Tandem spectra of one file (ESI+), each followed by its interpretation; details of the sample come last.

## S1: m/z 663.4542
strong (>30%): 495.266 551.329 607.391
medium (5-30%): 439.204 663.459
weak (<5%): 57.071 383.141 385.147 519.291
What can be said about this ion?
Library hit: Tris(2,4-di-tert-butylphenyl)phosphate; C42H63O4P; [M+H]+; CC(C)(C)c1ccc(OP(=O)(Oc2ccc(C(C)(C)C)cc2C(C)(C)C)Oc2ccc(C(C)(C)C)cc2C(C)(C)C)c(C(C)(C)C)c1. No standard was run, so an isomer is possible. (Organic acids and derivatives / Organic phosphoric acids and derivatives). tR 8.2 min.
Peak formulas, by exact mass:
  383.141 C22H24O4P+
  439.204 C26H32O4P+
  495.266 C30H40O4P+
  551.329 C34H48O4P+
  607.391 C38H56O4P+ (C4H8 lost)
  663.459 C42H64O4P+ (precursor)

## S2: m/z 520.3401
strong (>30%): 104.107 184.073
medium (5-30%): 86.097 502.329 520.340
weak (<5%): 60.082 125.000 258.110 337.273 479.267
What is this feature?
Level 3: LPC 18:2 | C26H50NO7P | [M+H]+. The chain is known only by its carbons and double bonds. tR 8.2 min.
Peak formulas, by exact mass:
  86.097 C5H12N+
  104.107 C5H14NO+
  184.073 C5H15NO4P+
  502.329 C26H49NO6P+ (H2O lost)
  520.340 C26H51NO7P+ (precursor)

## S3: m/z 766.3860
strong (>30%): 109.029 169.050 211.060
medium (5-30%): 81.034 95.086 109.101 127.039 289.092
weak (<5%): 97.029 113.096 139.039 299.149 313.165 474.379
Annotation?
Likely formula C35H56O17 ([M+NH4]+, ion C35H60NO17+). Class: Saccharolipids. Confidence 0.98. tR 8.2 min.
Peak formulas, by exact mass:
  81.034 C5H5O+
  95.086 C7H11+
  109.029 C6H5O2+
  109.101 C8H13+
  127.039 C6H7O3+
  169.050 C8H9O4+
  211.060 C10H11O5+
  289.092 C12H17O8+

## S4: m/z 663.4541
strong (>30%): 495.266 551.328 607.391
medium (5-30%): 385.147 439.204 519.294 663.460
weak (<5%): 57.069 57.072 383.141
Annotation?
Putatively Tris(2,4-di-tert-butylphenyl)phosphate (C42H63O4P, [M+H]+): CC(C)(C)c1ccc(OP(=O)(Oc2ccc(C(C)(C)C)cc2C(C)(C)C)Oc2ccc(C(C)(C)C)cc2C(C)(C)C)c(C(C)(C)C)c1. Belongs to Organic phosphoric acids and derivatives. tR 8.2 min.
Peak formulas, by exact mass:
  383.141 C22H24O4P+
  439.204 C26H32O4P+
  495.266 C30H40O4P+
  551.328 C34H48O4P+
  607.391 C38H56O4P+ (C4H8 lost)
  663.460 C42H64O4P+ (precursor)

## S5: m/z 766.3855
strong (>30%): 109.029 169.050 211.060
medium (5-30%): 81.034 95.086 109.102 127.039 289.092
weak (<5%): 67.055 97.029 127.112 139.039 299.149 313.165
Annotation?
Likely formula C35H56O17 ([M+NH4]+, ion C35H60NO17+). Class: Saccharolipids. Confidence 0.98. tR 8.2 min.
Peak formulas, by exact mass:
  81.034 C5H5O+
  95.086 C7H11+
  109.029 C6H5O2+
  109.102 C8H13+
  127.039 C6H7O3+
  169.050 C8H9O4+
  211.060 C10H11O5+
  289.092 C12H17O8+

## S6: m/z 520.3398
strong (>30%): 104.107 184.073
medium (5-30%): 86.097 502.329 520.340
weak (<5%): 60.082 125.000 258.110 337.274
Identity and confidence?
LPC 18:2, C26H50NO7P, [M+H]+; lysophosphatidylcholine by its class-specific fragments. The chain is known only by its carbons and double bonds. tR 8.3 min.
Peak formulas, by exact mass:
  86.097 C5H12N+
  104.107 C5H14NO+
  184.073 C5H15NO4P+
  502.329 C26H49NO6P+ (H2O lost)
  520.340 C26H51NO7P+ (precursor)

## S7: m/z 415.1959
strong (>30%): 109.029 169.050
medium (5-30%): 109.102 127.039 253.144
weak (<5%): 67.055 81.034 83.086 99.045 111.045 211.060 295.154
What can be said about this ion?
Composition C20H31O9+; not identified further. Confidence 0.99. tR 8.3 min.
Peak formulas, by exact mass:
  109.029 C6H5O2+
  109.102 C8H13+
  127.039 C6H7O3+
  169.050 C8H9O4+
  211.060 C10H11O5+
  253.144 C14H21O4+

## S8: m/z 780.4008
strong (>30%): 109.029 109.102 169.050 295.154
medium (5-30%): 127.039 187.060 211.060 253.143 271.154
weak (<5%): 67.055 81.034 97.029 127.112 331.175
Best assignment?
Likely formula C36H58O17 ([M+NH4]+, ion C36H62NO17+). Class: Saccharolipids. Confidence 0.95. tR 8.3 min.
Peak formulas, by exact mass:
  109.029 C6H5O2+
  109.102 C8H13+
  127.039 C6H7O3+
  169.050 C8H9O4+
  187.060 C8H11O5+
  211.060 C10H11O5+
  253.143 C14H21O4+
  271.154 C14H23O5+
  295.154 C16H23O5+

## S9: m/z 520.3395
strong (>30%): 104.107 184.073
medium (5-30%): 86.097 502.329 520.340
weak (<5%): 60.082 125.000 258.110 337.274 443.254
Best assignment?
Lipid: LPC 18:2 (C26H50NO7P, [M+H]+). The chain is known only by its carbons and double bonds. tR 8.3 min.
Peak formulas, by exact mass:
  86.097 C5H12N+
  104.107 C5H14NO+
  184.073 C5H15NO4P+
  502.329 C26H49NO6P+ (H2O lost)
  520.340 C26H51NO7P+ (precursor)

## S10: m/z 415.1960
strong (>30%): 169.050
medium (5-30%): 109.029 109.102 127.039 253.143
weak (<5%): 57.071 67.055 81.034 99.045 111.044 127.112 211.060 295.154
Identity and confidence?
Composition C20H31O9+; not identified further. Confidence 0.99. tR 8.3 min.
Peak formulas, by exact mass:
  109.029 C6H5O2+
  109.102 C8H13+
  127.039 C6H7O3+
  169.050 C8H9O4+
  211.060 C10H11O5+
  253.143 C14H21O4+

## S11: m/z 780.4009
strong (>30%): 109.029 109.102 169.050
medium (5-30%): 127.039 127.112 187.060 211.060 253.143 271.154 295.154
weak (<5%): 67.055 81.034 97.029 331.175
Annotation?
Likely formula C36H58O17 ([M+NH4]+, ion C36H62NO17+). Class: Saccharolipids. Confidence 0.95. tR 8.3 min.
Peak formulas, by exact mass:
  67.055 C5H7+
  81.034 C5H5O+
  97.029 C5H5O2+
  109.029 C6H5O2+
  109.102 C8H13+
  127.039 C6H7O3+
  127.112 C8H15O+
  169.050 C8H9O4+
  187.060 C8H11O5+
  211.060 C10H11O5+
  253.143 C14H21O4+
  271.154 C14H23O5+
  295.154 C16H23O5+

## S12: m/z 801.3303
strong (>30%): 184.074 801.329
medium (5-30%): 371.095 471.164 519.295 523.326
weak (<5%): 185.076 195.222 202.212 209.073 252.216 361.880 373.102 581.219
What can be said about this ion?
Unknown. tR 8.3 min.

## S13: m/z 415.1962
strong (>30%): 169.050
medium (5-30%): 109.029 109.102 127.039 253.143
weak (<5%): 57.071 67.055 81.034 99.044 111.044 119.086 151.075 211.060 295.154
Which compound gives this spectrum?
Composition C20H31O9+; not identified further. Confidence 0.99. tR 8.3 min.
Peak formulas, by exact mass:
  109.029 C6H5O2+
  109.102 C8H13+
  127.039 C6H7O3+
  169.050 C8H9O4+
  253.143 C14H21O4+

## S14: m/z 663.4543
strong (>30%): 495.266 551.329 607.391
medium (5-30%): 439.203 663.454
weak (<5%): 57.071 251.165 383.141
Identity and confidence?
[M+H]+ of Tris(2,4-di-tert-butylphenyl)phosphate (C42H63O4P); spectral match. CC(C)(C)c1ccc(OP(=O)(Oc2ccc(C(C)(C)C)cc2C(C)(C)C)Oc2ccc(C(C)(C)C)cc2C(C)(C)C)c(C(C)(C)C)c1. Class: Organic acids and derivatives / Organic phosphoric acids and derivatives. tR 8.3 min.
Peak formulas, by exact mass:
  383.141 C22H24O4P+
  439.203 C26H32O4P+
  495.266 C30H40O4P+
  551.329 C34H48O4P+
  607.391 C38H56O4P+ (C4H8 lost)
  663.454 C42H64O4P+ (precursor)

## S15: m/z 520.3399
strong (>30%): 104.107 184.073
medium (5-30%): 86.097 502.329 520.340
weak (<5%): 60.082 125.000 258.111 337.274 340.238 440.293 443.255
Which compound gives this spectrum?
Level 3: LPC 18:2 | C26H50NO7P | [M+H]+. tR 8.3 min.
Peak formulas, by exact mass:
  86.097 C5H12N+
  104.107 C5H14NO+
  184.073 C5H15NO4P+
  502.329 C26H49NO6P+ (H2O lost)
  520.340 C26H51NO7P+ (precursor)

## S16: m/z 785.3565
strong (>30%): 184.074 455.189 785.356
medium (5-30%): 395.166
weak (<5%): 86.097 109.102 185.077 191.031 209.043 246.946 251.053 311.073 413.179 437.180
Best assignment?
Unknown. tR 8.3 min.

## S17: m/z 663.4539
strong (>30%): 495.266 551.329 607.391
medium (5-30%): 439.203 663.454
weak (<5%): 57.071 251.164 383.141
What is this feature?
Neutral formula C42H63O4P ([M+H]+); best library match Tris(2,4-di-tert-butylphenyl)phosphate, SMILES C(C)(C)(C)c1cc(C(C)(C)C)ccc1OP(=O)(Oc1ccc(C(C)(C)C)cc1C(C)(C)C)Oc1ccc(C(C)(C)C)cc1C(C)(C)C. (Organic acids and derivatives > Organic phosphoric acids and derivatives). tR 8.3 min.
Peak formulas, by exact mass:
  383.141 C22H24O4P+
  439.203 C26H32O4P+
  495.266 C30H40O4P+
  551.329 C34H48O4P+
  607.391 C38H56O4P+ (C4H8 lost)
  663.454 C42H64O4P+ (precursor)

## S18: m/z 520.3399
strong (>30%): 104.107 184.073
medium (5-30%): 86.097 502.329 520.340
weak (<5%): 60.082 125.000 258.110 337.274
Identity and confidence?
lysophosphatidylcholine; LPC 18:2; C26H50NO7P; [M+H]+. tR 8.3 min.
Peak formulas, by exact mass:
  86.097 C5H12N+
  104.107 C5H14NO+
  184.073 C5H15NO4P+
  502.329 C26H49NO6P+ (H2O lost)
  520.340 C26H51NO7P+ (precursor)

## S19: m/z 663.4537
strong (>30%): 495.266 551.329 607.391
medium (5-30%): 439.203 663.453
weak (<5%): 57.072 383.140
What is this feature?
Putatively Tris(2,4-di-tert-butylphenyl)phosphate (C42H63O4P, [M+H]+): CC(C)(C)c1ccc(OP(=O)(Oc2ccc(C(C)(C)C)cc2C(C)(C)C)Oc2ccc(C(C)(C)C)cc2C(C)(C)C)c(C(C)(C)C)c1 Isomers are not excluded. Class: Organic acids and derivatives / Organic phosphoric acids and derivatives. tR 8.3 min.
Peak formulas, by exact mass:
  383.140 C22H24O4P+
  439.203 C26H32O4P+
  495.266 C30H40O4P+
  551.329 C34H48O4P+
  607.391 C38H56O4P+ (C4H8 lost)
  663.453 C42H64O4P+ (precursor)

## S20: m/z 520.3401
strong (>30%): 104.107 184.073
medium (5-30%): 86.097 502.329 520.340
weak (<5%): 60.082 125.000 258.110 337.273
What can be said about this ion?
lysophosphatidylcholine; LPC 18:2; C26H50NO7P; [M+H]+. The chain is known only by its carbons and double bonds. tR 8.4 min.
Peak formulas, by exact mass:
  86.097 C5H12N+
  104.107 C5H14NO+
  184.073 C5H15NO4P+
  502.329 C26H49NO6P+ (H2O lost)
  520.340 C26H51NO7P+ (precursor)

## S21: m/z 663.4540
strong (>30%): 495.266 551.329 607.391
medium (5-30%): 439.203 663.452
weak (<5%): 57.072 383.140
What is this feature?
Tris(2,4-di-tert-butylphenyl)phosphate, C42H63O4P, [M+H]+, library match (level 2). SMILES CC(C)(C)c1ccc(OP(=O)(Oc2ccc(C(C)(C)C)cc2C(C)(C)C)Oc2ccc(C(C)(C)C)cc2C(C)(C)C)c(C(C)(C)C)c1. Compound class: Organic acids and derivatives > Organic phosphoric acids and derivatives. tR 8.4 min.
Peak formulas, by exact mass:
  439.203 C26H32O4P+
  495.266 C30H40O4P+
  551.329 C34H48O4P+
  607.391 C38H56O4P+ (C4H8 lost)
  663.452 C42H64O4P+ (precursor)

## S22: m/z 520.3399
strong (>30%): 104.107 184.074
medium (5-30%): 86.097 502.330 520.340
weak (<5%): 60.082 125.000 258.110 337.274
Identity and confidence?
[M+H]+ of LPC 18:2, C26H50NO7P (rule-based lipid annotation). Double-bond position and branching are not determined. tR 8.4 min.
Peak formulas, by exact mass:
  86.097 C5H12N+
  104.107 C5H14NO+
  184.074 C5H15NO4P+
  502.330 C26H49NO6P+ (H2O lost)
  520.340 C26H51NO7P+ (precursor)

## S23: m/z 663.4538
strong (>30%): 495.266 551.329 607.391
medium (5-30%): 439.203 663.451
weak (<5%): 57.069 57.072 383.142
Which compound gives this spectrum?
Level 2: Tris(2,4-di-tert-butylphenyl)phosphate | C42H63O4P | [M+H]+ | c1(C(C)(C)C)ccc(OP(=O)(Oc2ccc(C(C)(C)C)cc2C(C)(C)C)Oc2ccc(C(C)(C)C)cc2C(C)(C)C)c(C(C)(C)C)c1 Regioisomers cannot be ruled out by MS2. Class: Organic acids and derivatives > Organic phosphoric acids and derivatives. tR 8.4 min.
Peak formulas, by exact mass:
  383.142 C22H24O4P+
  439.203 C26H32O4P+
  495.266 C30H40O4P+
  551.329 C34H48O4P+
  607.391 C38H56O4P+ (C4H8 lost)
  663.451 C42H64O4P+ (precursor)

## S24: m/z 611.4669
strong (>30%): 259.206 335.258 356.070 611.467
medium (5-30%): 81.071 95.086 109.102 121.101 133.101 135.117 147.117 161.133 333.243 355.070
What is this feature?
Composition C39H63O5+; not identified further. Confidence 0.99. tR 8.4 min.
Peak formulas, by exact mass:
  81.071 C6H9+
  95.086 C7H11+
  109.102 C8H13+
  121.101 C9H13+
  133.101 C10H13+
  135.117 C10H15+
  147.117 C11H15+
  161.133 C12H17+
  259.206 C18H27O+
  333.243 C21H33O3+
  335.258 C21H35O3+
  611.467 C39H63O5+ (precursor)

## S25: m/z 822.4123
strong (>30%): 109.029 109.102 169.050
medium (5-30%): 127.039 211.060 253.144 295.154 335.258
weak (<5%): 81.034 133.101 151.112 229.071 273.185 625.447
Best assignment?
Likely formula C38H60O18 ([M+NH4]+, ion C38H64NO18+). Confidence 0.92. tR 8.4 min.
Peak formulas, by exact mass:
  109.029 C6H5O2+
  109.102 C8H13+
  127.039 C6H7O3+
  169.050 C8H9O4+
  211.060 C10H11O5+
  253.144 C14H21O4+
  295.154 C16H23O5+
  335.258 C21H35O3+

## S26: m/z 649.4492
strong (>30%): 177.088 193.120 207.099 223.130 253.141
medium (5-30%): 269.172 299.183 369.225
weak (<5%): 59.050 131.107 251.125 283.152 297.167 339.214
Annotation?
Unassigned. tR 8.4 min.

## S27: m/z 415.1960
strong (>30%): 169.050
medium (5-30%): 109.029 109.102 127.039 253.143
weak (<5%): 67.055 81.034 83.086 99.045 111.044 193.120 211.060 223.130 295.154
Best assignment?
Composition C20H31O9+; not identified further. Confidence 0.99. tR 8.5 min.
Peak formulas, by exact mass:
  109.029 C6H5O2+
  109.102 C8H13+
  127.039 C6H7O3+
  169.050 C8H9O4+
  211.060 C10H11O5+
  253.143 C14H21O4+

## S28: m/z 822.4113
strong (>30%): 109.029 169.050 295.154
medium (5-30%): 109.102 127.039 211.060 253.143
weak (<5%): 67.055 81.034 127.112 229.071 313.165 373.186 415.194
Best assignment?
Likely formula C38H60O18 ([M+NH4]+, ion C38H64NO18+). Confidence 0.93. tR 8.5 min.
Peak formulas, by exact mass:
  109.029 C6H5O2+
  109.102 C8H13+
  127.039 C6H7O3+
  169.050 C8H9O4+
  211.060 C10H11O5+
  253.143 C14H21O4+
  295.154 C16H23O5+

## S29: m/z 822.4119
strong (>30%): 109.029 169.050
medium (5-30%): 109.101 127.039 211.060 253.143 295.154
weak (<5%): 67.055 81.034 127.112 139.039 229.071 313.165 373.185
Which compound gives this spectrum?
Likely formula C38H60O18 ([M+NH4]+, ion C38H64NO18+). Confidence 0.93. tR 8.5 min.
Peak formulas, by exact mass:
  109.029 C6H5O2+
  109.101 C8H13+
  127.039 C6H7O3+
  169.050 C8H9O4+
  211.060 C10H11O5+
  253.143 C14H21O4+
  295.154 C16H23O5+

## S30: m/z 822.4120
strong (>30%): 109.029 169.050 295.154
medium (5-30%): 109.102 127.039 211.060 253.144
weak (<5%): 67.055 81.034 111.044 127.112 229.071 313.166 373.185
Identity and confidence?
Likely formula C38H60O18 ([M+NH4]+, ion C38H64NO18+). Confidence 0.93. tR 8.5 min.
Peak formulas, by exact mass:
  109.029 C6H5O2+
  109.102 C8H13+
  127.039 C6H7O3+
  169.050 C8H9O4+
  211.060 C10H11O5+
  253.144 C14H21O4+
  295.154 C16H23O5+

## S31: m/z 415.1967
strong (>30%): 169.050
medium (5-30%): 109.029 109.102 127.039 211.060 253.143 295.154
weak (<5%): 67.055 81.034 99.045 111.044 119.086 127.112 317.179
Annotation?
Composition C20H31O9+; not identified further. Confidence 0.99. tR 8.5 min.
Peak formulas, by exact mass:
  109.029 C6H5O2+
  109.102 C8H13+
  127.039 C6H7O3+
  169.050 C8H9O4+
  211.060 C10H11O5+
  253.143 C14H21O4+
  295.154 C16H23O5+

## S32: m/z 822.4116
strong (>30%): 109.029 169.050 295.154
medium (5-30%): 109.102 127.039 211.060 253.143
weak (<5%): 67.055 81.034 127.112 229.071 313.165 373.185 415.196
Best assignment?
Likely formula C38H60O18 ([M+NH4]+, ion C38H64NO18+). Confidence 0.93. tR 8.5 min.
Peak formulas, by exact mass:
  109.029 C6H5O2+
  109.102 C8H13+
  127.039 C6H7O3+
  169.050 C8H9O4+
  211.060 C10H11O5+
  253.143 C14H21O4+
  295.154 C16H23O5+

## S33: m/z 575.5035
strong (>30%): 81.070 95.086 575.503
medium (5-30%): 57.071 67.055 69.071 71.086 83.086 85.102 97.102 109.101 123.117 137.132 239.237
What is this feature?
Likely formula C37H68O5 ([M+H-H2O]+, ion C37H67O4+). Class: Glycerolipids. Confidence 0.95. tR 8.5 min.
Peak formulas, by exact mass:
  57.071 C4H9+
  67.055 C5H7+
  69.071 C5H9+
  71.086 C5H11+
  81.070 C6H9+
  83.086 C6H11+
  85.102 C6H13+
  95.086 C7H11+
  97.102 C7H13+
  109.101 C8H13+
  123.117 C9H15+
  137.132 C10H17+
  239.237 C16H31O+
  575.503 C37H67O4+ (precursor)

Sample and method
Species named by the depositors: Viridiplantae
Mass spectrometer: Orbitrap Fusion
Setting: botanical garden, adult live plants
Study: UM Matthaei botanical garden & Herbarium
